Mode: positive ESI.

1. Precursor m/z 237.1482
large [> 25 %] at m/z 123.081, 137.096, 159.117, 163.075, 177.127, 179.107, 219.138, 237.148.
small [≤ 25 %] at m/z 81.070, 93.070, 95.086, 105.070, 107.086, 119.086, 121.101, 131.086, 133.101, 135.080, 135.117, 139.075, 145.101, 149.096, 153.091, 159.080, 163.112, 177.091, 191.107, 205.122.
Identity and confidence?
Level 3: related to the [M+H-H2O]+ ion of Walleminone, C=C1CC(O)C(O)C(C)C(=O)CC2C1CC2(C)C, with +O -CH2 (+1.9793 Da). Ion formula C14H21O3+. Treat the relationship as a lead only. Retention time: 7.0 min.
Peak formulas, by exact mass: 81.070: C6H9+ | 93.070: C7H9+ | 95.086: C7H11+ | 105.070: C8H9+ | 107.086: C8H11+ | 119.086: C9H11+ | 123.081: C8H11O+ | 131.086: C10H11+ | 135.080: C9H11O+ | 135.117: C10H15+ | 137.096: C9H13O+ | 145.101: C11H13+ (loss of C3H8O3) | 149.096: C10H13O+ (loss of C4H8O2) | 159.080: C11H11O+ (loss of C3H10O2) | 159.117: C12H15+ (loss of C2H6O3) | 163.075: C10H11O2+ (loss of C4H10O) | 163.112: C11H15O+ (loss of C3H6O2) | 177.091: C11H13O2+ (loss of C3H8O) | 177.127: C12H17O+ (loss of C2H4O2) | 179.107: C11H15O2+ (loss of C3H6O) | 219.138: C14H19O2+ (loss of H2O) | 237.148: C14H21O3+ precursor

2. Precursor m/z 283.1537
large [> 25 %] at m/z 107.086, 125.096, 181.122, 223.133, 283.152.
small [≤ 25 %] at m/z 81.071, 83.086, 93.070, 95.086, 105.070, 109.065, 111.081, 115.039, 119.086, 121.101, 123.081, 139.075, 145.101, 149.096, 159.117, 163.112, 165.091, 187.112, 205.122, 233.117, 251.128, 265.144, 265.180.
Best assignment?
The ion is C15H23O5+. Retention time: 6.6 min.
Peak formulas, by exact mass: 81.071: C6H9+ | 83.086: C6H11+ | 93.070: C7H9+ | 95.086: C7H11+ | 105.070: C8H9+ | 107.086: C8H11+ | 109.065: C7H9O+ | 111.081: C7H11O+ | 115.039: C5H7O3+ | 119.086: C9H11+ | 123.081: C8H11O+ | 125.096: C8H13O+ | 139.075: C8H11O2+ | 145.101: C11H13+ | 149.096: C10H13O+ | 159.117: C12H15+ | 163.112: C11H15O+ | 165.091: C10H13O2+ | 181.122: C11H17O2+ | 187.112: C13H15O+ (loss of C2H8O4) | 205.122: C13H17O2+ (loss of C2H6O3) | 223.133: C13H19O3+ (loss of C2H4O2) | 233.117: C14H17O3+ (loss of CH6O2) | 251.128: C14H19O4+ (loss of CH4O) | 265.144: C15H21O4+ (loss of H2O) | 283.152: C15H23O5+ precursor

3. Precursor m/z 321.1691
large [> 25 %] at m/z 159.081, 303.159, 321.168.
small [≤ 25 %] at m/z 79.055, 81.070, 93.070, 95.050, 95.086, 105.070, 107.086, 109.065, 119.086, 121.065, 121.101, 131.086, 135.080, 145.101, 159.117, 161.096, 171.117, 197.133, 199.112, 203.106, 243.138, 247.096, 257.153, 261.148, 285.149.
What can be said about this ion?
Unknown. Retention time: 6.5 min.

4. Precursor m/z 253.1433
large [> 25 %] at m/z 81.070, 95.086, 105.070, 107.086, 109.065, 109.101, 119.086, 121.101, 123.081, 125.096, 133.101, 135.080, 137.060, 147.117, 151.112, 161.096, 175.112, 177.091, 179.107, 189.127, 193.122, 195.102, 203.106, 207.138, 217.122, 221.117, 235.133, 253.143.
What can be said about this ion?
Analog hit: artemisinin | CC1CCC2C(C)C(=O)OC3OC4(C)CCC1C32OO4 | [M+H-H2O]+ | delta -12.0000 | -C. Ion formula C14H21O4+. The link is tentative. Retention time: 7.1 min.
Peak formulas, by exact mass: 81.070: C6H9+ | 95.086: C7H11+ | 105.070: C8H9+ | 107.086: C8H11+ | 109.065: C7H9O+ | 109.101: C8H13+ | 119.086: C9H11+ | 123.081: C8H11O+ | 135.080: C9H11O+ | 147.117: C11H15+ | 151.112: C10H15O+ | 161.096: C11H13O+ (loss of C3H8O3) | 175.112: C12H15O+ (loss of C2H6O3) | 177.091: C11H13O2+ (loss of C3H8O2) | 179.107: C11H15O2+ (loss of C3H6O2) | 189.127: C13H17O+ (loss of CH2O2 + H2O) | 193.122: C12H17O2+ (loss of C2H4O2) | 195.102: C11H15O3+ (loss of C3H6O) | 207.138: C13H19O2+ (loss of CH2O2) | 217.122: C14H17O2+ (loss of 2 H2O) | 235.133: C14H19O3+ (loss of H2O) | 253.143: C14H21O4+ precursor

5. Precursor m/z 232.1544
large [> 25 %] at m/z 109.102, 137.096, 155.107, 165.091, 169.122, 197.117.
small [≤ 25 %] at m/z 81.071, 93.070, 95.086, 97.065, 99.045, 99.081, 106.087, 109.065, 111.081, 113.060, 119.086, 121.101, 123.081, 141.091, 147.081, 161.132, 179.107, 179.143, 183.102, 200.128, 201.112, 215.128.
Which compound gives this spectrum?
The ion is C11H22NO4+. Retention time: 6.4 min.
Peak formulas, by exact mass: 95.086: C7H11+ | 109.102: C8H13+ | 113.060: C6H9O2+ | 119.086: C9H11+ | 123.081: C8H11O+ | 137.096: C9H13O+ (loss of C2H9NO3) | 147.081: C10H11O+ (loss of CH11NO3) | 155.107: C9H15O2+ (loss of C2H7NO2) | 165.091: C10H13O2+ (loss of CH9NO2) | 169.122: C10H17O2+ (loss of CH5NO2) | 183.102: C10H15O3+ (loss of CH7NO) | 197.117: C11H17O3+ (loss of H2O + NH3) | 201.112: C10H17O4+ (loss of CH5N) | 215.128: C11H19O4+ (loss of NH3)

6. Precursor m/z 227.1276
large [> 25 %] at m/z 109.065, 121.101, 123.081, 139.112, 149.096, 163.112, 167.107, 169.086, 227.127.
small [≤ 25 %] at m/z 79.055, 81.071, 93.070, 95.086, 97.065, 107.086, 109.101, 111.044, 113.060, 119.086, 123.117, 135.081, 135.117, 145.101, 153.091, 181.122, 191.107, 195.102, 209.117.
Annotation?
The ion is C12H19O4+. Retention time: 6.5 min.
Peak formulas, by exact mass: 79.055: C6H7+ | 81.071: C6H9+ | 93.070: C7H9+ | 95.086: C7H11+ | 97.065: C6H9O+ | 107.086: C8H11+ | 109.065: C7H9O+ | 109.101: C8H13+ | 111.044: C6H7O2+ | 113.060: C6H9O2+ | 119.086: C9H11+ | 123.081: C8H11O+ | 123.117: C9H15+ | 135.081: C9H11O+ (loss of C3H8O3) | 135.117: C10H15+ (loss of C2H4O4) | 139.112: C9H15O+ (loss of C3H4O3) | 145.101: C11H13+ (loss of CH6O4) | 149.096: C10H13O+ (loss of C2H6O3) | 153.091: C9H13O2+ (loss of C3H6O2) | 163.112: C11H15O+ (loss of CH2O2 + H2O) | 167.107: C10H15O2+ (loss of C2H4O2) | 169.086: C9H13O3+ (loss of C3H6O) | 181.122: C11H17O2+ (loss of CH2O2) | 191.107: C12H15O2+ (loss of 2 H2O) | 195.102: C11H15O3+ (loss of CH4O) | 209.117: C12H17O3+ (loss of H2O) | 227.127: C12H19O4+ precursor

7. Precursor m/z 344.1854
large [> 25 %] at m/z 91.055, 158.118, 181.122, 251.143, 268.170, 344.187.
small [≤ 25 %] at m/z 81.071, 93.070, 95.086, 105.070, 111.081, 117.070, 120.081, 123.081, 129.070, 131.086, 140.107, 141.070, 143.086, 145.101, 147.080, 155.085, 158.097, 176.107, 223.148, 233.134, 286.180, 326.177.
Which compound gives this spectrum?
The ion is C20H26NO4+. Retention time: 6.6 min.
Peak formulas, by exact mass: 81.071: C6H9+ | 91.055: C7H7+ | 93.070: C7H9+ | 95.086: C7H11+ | 105.070: C8H9+ | 111.081: C7H11O+ | 117.070: C9H9+ | 120.081: C8H10N+ | 123.081: C8H11O+ | 129.070: C10H9+ | 131.086: C10H11+ | 140.107: C8H14NO+ | 141.070: C11H9+ | 143.086: C11H11+ | 145.101: C11H13+ | 147.080: C10H11O+ | 155.085: C12H11+ | 158.097: C11H12N+ | 158.118: C8H16NO2+ | 176.107: C11H14NO+ | 181.122: C11H17O2+ | 223.148: C17H19+ | 233.134: C18H17+ | 251.143: C18H19O+ (loss of C2H7NO3) | 268.170: C18H22NO+ (loss of C2H4O3) | 286.180: C18H24NO2+ (loss of C2H2O2) | 344.187: C20H26NO4+ precursor

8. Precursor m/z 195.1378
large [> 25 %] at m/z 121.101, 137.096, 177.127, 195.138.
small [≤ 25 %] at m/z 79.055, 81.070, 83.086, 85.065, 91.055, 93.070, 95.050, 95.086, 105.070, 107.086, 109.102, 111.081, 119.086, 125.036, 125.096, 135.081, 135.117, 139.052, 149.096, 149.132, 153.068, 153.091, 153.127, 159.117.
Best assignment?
The ion is C12H19O2+. Retention time: 6.7 min.
Peak formulas, by exact mass: 85.065: C5H9O+ | 93.070: C7H9+ | 95.086: C7H11+ | 107.086: C8H11+ (loss of C4H8O2) | 109.102: C8H13+ (loss of C4H6O2) | 111.081: C7H11O+ (loss of C5H8O) | 119.086: C9H11+ (loss of C3H8O2) | 135.081: C9H11O+ (loss of C3H8O) | 135.117: C10H15+ (loss of C2H4O2) | 137.096: C9H13O+ (loss of C3H6O) | 149.132: C11H17+ (loss of CH2O2) | 153.091: C9H13O2+ (loss of C3H6) | 159.117: C12H15+ (loss of 2 H2O) | 177.127: C12H17O+ (loss of H2O) | 195.138: C12H19O2+ precursor

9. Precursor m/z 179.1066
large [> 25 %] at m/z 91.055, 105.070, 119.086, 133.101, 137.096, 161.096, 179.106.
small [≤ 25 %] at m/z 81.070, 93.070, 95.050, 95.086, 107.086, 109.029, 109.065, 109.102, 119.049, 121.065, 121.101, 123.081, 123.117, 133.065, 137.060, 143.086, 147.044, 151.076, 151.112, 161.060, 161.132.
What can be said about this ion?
The ion is C11H15O2+. Retention time: 6.5 min.
Peak formulas, by exact mass: 81.070: C6H9+ (loss of C5H6O2) | 91.055: C7H7+ (loss of C4H8O2) | 93.070: C7H9+ (loss of C4H6O2) | 95.050: C6H7O+ (loss of C5H8O) | 95.086: C7H11+ (loss of C4H4O2) | 105.070: C8H9+ (loss of C3H6O2) | 107.086: C8H11+ (loss of C3H4O2) | 109.029: C6H5O2+ (loss of C5H10) | 109.065: C7H9O+ (loss of C4H6O) | 109.102: C8H13+ (loss of C3H2O2) | 119.049: C8H7O+ (loss of C3H8O) | 119.086: C9H11+ (loss of C2H4O2) | 121.065: C8H9O+ (loss of C3H6O) | 123.081: C8H11O+ (loss of C3H4O) | 123.117: C9H15+ (loss of C2O2) | 133.065: C9H9O+ (loss of C2H6O) | 137.060: C8H9O2+ (loss of C3H6) | 137.096: C9H13O+ (loss of C2H2O) | 143.086: C11H11+ (loss of 2 H2O) | 151.076: C9H11O2+ (loss of C2H4) | 151.112: C10H15O+ (loss of CO) | 161.096: C11H13O+ (loss of H2O) | 179.106: C11H15O2+ precursor

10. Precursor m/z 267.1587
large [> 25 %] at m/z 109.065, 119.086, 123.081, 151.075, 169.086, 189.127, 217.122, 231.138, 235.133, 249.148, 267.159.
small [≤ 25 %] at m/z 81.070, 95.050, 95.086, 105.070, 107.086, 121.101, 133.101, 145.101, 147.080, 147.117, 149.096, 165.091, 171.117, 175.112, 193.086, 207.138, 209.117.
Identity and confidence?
The ion is C15H23O4+. Retention time: 7.0 min.
Peak formulas, by exact mass: 81.070: C6H9+ | 95.050: C6H7O+ | 95.086: C7H11+ | 105.070: C8H9+ | 107.086: C8H11+ | 109.065: C7H9O+ | 119.086: C9H11+ | 123.081: C8H11O+ | 145.101: C11H13+ | 147.080: C10H11O+ | 147.117: C11H15+ | 149.096: C10H13O+ | 151.075: C9H11O2+ | 165.091: C10H13O2+ | 169.086: C9H13O3+ (loss of C6H10O) | 171.117: C13H15+ (loss of C2H8O4) | 175.112: C12H15O+ (loss of C3H8O3) | 189.127: C13H17O+ (loss of C2H6O3) | 193.086: C11H13O3+ (loss of C4H10O) | 207.138: C13H19O2+ (loss of C2H4O2) | 209.117: C12H17O3+ (loss of C3H6O) | 217.122: C14H17O2+ (loss of CH6O2) | 231.138: C15H19O2+ (loss of 2 H2O) | 235.133: C14H19O3+ (loss of CH4O) | 249.148: C15H21O3+ (loss of H2O) | 267.159: C15H23O4+ precursor

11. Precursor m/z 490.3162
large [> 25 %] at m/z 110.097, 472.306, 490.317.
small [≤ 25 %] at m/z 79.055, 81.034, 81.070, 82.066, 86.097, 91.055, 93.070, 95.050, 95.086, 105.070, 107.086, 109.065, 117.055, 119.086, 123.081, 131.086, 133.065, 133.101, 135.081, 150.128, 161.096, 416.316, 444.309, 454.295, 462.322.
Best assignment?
The ion is C28H44NO6+. Retention time: 7.1 min.
Peak formulas, by exact mass: 81.070: C6H9+ | 93.070: C7H9+ | 109.065: C7H9O+ | 110.097: C7H12N+ | 416.316: C26H42NO3+ (loss of C2H2O3) | 472.306: C28H42NO5+ (loss of H2O) | 490.317: C28H44NO6+ precursor

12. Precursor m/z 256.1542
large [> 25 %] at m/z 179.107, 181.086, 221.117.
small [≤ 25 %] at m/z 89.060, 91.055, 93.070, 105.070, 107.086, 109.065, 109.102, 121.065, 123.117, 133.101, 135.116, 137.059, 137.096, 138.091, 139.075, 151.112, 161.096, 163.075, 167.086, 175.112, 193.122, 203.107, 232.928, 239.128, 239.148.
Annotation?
Ion C13H22NO4+, likely [M+NH4]+ of C13H18O4; structure open. Retention time: 6.5 min.
Peak formulas, by exact mass: 121.065: C8H9O+ | 161.096: C11H13O+ (loss of C2H9NO3) | 163.075: C10H11O2+ (loss of C3H11NO2) | 167.086: C13H11+ (loss of H11NO4) | 179.107: C11H15O2+ (loss of C2H7NO2) | 181.086: C10H13O3+ (loss of C3H9NO) | 203.107: C13H15O2+ (loss of 2 H2O + NH3) | 221.117: C13H17O3+ (loss of H2O + NH3) | 239.128: C13H19O4+ (loss of NH3)

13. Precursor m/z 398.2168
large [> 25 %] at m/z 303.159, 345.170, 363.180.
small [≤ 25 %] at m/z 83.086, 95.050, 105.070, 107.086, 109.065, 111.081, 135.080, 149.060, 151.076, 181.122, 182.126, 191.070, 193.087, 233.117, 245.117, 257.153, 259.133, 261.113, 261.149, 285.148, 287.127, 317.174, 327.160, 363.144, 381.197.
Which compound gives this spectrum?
Ion C20H32NO7+, likely [M+NH4]+ of C20H28O7; structure open. Retention time: 6.8 min.
Peak formulas, by exact mass: 83.086: C6H11+ | 105.070: C8H9+ | 107.086: C8H11+ | 109.065: C7H9O+ | 111.081: C7H11O+ | 135.080: C9H11O+ | 149.060: C9H9O2+ | 151.076: C9H11O2+ | 181.122: C11H17O2+ | 191.070: C11H11O3+ | 233.117: C14H17O3+ | 257.153: C17H21O2+ | 261.149: C16H21O3+ | 285.148: C18H21O3+ | 287.127: C17H19O4+ | 303.159: C18H23O4+ (loss of C2H9NO3) | 317.174: C19H25O4+ (loss of CH7NO3) | 327.160: C20H23O4+ (loss of H9NO3) | 345.170: C20H25O5+ (loss of 2 H2O + NH3) | 363.180: C20H27O6+ (loss of H2O + NH3)

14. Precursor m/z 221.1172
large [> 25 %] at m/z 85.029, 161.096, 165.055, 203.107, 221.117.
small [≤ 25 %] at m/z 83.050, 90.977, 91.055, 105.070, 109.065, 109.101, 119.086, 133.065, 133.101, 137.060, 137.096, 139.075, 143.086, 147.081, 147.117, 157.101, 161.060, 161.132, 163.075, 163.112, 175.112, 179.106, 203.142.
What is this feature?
The ion is C13H17O3+. Retention time: 6.5 min.
Peak formulas, by exact mass: 83.050: C5H7O+ | 85.029: C4H5O2+ | 91.055: C7H7+ | 105.070: C8H9+ | 109.101: C8H13+ | 119.086: C9H11+ | 137.060: C8H9O2+ (loss of C5H8O) | 137.096: C9H13O+ (loss of C4H4O2) | 139.075: C8H11O2+ (loss of C5H6O) | 143.086: C11H11+ (loss of C2H6O3) | 147.081: C10H11O+ (loss of C3H6O2) | 147.117: C11H15+ (loss of C2H2O3) | 161.060: C10H9O2+ (loss of C3H8O) | 161.096: C11H13O+ (loss of C2H4O2) | 163.075: C10H11O2+ (loss of C3H6O) | 165.055: C9H9O3+ (loss of C4H8) | 175.112: C12H15O+ (loss of CH2O2) | 179.106: C11H15O2+ (loss of C2H2O) | 203.107: C13H15O2+ (loss of H2O) | 221.117: C13H17O3+ precursor

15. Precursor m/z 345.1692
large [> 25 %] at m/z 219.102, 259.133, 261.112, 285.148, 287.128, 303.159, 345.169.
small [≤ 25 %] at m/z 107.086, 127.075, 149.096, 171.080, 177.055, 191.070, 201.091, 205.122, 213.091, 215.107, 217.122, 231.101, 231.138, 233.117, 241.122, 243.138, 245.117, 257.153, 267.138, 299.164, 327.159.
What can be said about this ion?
The ion is C20H25O5+. Retention time: 6.9 min.
Peak formulas, by exact mass: 107.086: C8H11+ | 127.075: C7H11O2+ | 149.096: C10H13O+ | 171.080: C12H11O+ | 177.055: C10H9O3+ | 191.070: C11H11O3+ | 201.091: C13H13O2+ | 205.122: C13H17O2+ | 213.091: C14H13O2+ | 215.107: C14H15O2+ | 217.122: C14H17O2+ | 219.102: C13H15O3+ | 231.101: C14H15O3+ | 231.138: C15H19O2+ | 233.117: C14H17O3+ | 241.122: C16H17O2+ | 243.138: C16H19O2+ | 245.117: C15H17O3+ | 257.153: C17H21O2+ (loss of C3H4O3) | 259.133: C16H19O3+ (loss of C4H6O2) | 261.112: C15H17O4+ (loss of C5H8O) | 267.138: C18H19O2+ (loss of C2H6O3) | 285.148: C18H21O3+ (loss of C2H4O2) | 287.128: C17H19O4+ (loss of C3H6O) | 299.164: C19H23O3+ (loss of CH2O2) | 303.159: C18H23O4+ (loss of C2H2O) | 327.159: C20H23O4+ (loss of H2O) | 345.169: C20H25O5+ precursor

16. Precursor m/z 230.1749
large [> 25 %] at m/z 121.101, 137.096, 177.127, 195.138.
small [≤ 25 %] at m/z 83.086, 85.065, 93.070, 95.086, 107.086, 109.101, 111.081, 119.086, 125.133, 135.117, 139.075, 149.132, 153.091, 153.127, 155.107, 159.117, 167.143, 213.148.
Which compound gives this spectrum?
Ion C12H24NO3+, likely [M+NH4]+ of C12H20O3; structure open. Class: Lactones. Retention time: 6.7 min.
Peak formulas, by exact mass: 107.086: C8H11+ | 109.101: C8H13+ | 111.081: C7H11O+ | 119.086: C9H11+ | 135.117: C10H15+ (loss of C2H9NO3) | 137.096: C9H13O+ (loss of C3H11NO2) | 149.132: C11H17+ (loss of CH7NO3) | 159.117: C12H15+ (loss of H9NO3) | 177.127: C12H17O+ (loss of 2 H2O + NH3) | 195.138: C12H19O2+ (loss of H2O + NH3) | 213.148: C12H21O3+ (loss of NH3)

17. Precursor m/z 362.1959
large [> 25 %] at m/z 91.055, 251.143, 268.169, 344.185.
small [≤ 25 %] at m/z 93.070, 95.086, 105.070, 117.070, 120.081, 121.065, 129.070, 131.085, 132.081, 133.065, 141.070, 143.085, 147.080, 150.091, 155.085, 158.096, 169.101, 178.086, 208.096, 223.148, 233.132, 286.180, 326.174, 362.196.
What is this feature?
The ion is C20H28NO5+. Retention time: 6.5 min.
Peak formulas, by exact mass: 91.055: C7H7+ | 93.070: C7H9+ | 95.086: C7H11+ | 105.070: C8H9+ | 117.070: C9H9+ | 120.081: C8H10N+ | 121.065: C8H9O+ | 129.070: C10H9+ | 131.085: C10H11+ | 132.081: C9H10N+ | 133.065: C9H9O+ | 141.070: C11H9+ | 143.085: C11H11+ | 147.080: C10H11O+ | 150.091: C9H12NO+ | 155.085: C12H11+ | 158.096: C11H12N+ | 169.101: C13H13+ | 178.086: C10H12NO2+ | 208.096: C11H14NO3+ | 223.148: C17H19+ | 233.132: C18H17+ | 251.143: C18H19O+ | 268.169: C18H22NO+ (loss of C2H6O4) | 286.180: C18H24NO2+ (loss of C2H4O3) | 326.174: C20H24NO3+ (loss of 2 H2O) | 344.185: C20H26NO4+ (loss of H2O) | 362.196: C20H28NO5+ precursor

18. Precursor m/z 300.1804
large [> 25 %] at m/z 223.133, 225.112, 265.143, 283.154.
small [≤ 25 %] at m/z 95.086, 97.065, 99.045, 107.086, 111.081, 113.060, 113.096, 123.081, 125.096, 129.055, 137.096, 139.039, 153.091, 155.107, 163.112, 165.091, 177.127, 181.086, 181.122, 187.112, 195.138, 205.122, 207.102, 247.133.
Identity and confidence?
Ion C15H26NO5+, likely [M+NH4]+ of C15H22O5; structure open. Retention time: 6.5 min.
Peak formulas, by exact mass: 99.045: C5H7O2+ | 107.086: C8H11+ | 111.081: C7H11O+ | 113.060: C6H9O2+ | 113.096: C7H13O+ | 123.081: C8H11O+ | 125.096: C8H13O+ | 153.091: C9H13O2+ | 155.107: C9H15O2+ | 165.091: C10H13O2+ | 181.086: C10H13O3+ | 181.122: C11H17O2+ | 205.122: C13H17O2+ (loss of C2H9NO3) | 207.102: C12H15O3+ (loss of C3H11NO2) | 223.133: C13H19O3+ (loss of C2H7NO2) | 225.112: C12H17O4+ (loss of C3H9NO) | 247.133: C15H19O3+ (loss of 2 H2O + NH3) | 265.143: C15H21O4+ (loss of H2O + NH3) | 283.154: C15H23O5+ (loss of NH3)

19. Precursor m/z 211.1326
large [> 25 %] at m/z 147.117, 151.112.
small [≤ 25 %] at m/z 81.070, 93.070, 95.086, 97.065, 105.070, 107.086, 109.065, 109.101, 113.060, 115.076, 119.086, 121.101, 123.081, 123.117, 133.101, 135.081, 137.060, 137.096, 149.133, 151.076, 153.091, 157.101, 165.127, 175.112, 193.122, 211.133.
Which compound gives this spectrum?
Ion C12H19O3+, likely [M+H]+ of C12H18O3; structure open. Retention time: 6.9 min.
Peak formulas, by exact mass: 81.070: C6H9+ | 107.086: C8H11+ | 109.065: C7H9O+ | 109.101: C8H13+ | 119.086: C9H11+ (loss of C3H8O3) | 123.081: C8H11O+ (loss of C4H8O2) | 123.117: C9H15+ (loss of C3H4O3) | 137.096: C9H13O+ (loss of C3H6O2) | 147.117: C11H15+ (loss of CH2O2 + H2O) | 151.112: C10H15O+ (loss of C2H4O2) | 165.127: C11H17O+ (loss of CH2O2) | 175.112: C12H15O+ (loss of 2 H2O) | 193.122: C12H17O2+ (loss of H2O) | 211.133: C12H19O3+ precursor

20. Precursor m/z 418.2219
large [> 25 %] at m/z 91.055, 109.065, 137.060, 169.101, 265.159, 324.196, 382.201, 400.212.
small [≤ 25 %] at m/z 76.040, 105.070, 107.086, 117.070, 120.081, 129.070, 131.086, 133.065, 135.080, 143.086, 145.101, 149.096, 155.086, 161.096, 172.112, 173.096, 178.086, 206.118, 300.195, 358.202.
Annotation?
The ion is C23H32NO6+. Retention time: 6.6 min.
Peak formulas, by exact mass: 76.040: C2H6NO2+ | 91.055: C7H7+ | 105.070: C8H9+ | 107.086: C8H11+ | 109.065: C7H9O+ | 117.070: C9H9+ | 120.081: C8H10N+ | 129.070: C10H9+ | 131.086: C10H11+ | 133.065: C9H9O+ | 135.080: C9H11O+ | 137.060: C8H9O2+ | 143.086: C11H11+ | 145.101: C11H13+ | 149.096: C10H13O+ | 155.086: C12H11+ | 161.096: C11H13O+ | 169.101: C13H13+ | 172.112: C12H14N+ | 173.096: C12H13O+ | 178.086: C10H12NO2+ | 206.118: C12H16NO2+ | 265.159: C19H21O+ | 324.196: C21H26NO2+ (loss of C2H6O4) | 358.202: C21H28NO4+ (loss of C2H4O2) | 382.201: C23H28NO4+ (loss of 2 H2O) | 400.212: C23H30NO5+ (loss of H2O)

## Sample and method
Source given for the study: environmental samples
MS platform: Q Exactive
Sample: material: seawater dissolved organic matter; extract: PPL solid-phase extraction
Data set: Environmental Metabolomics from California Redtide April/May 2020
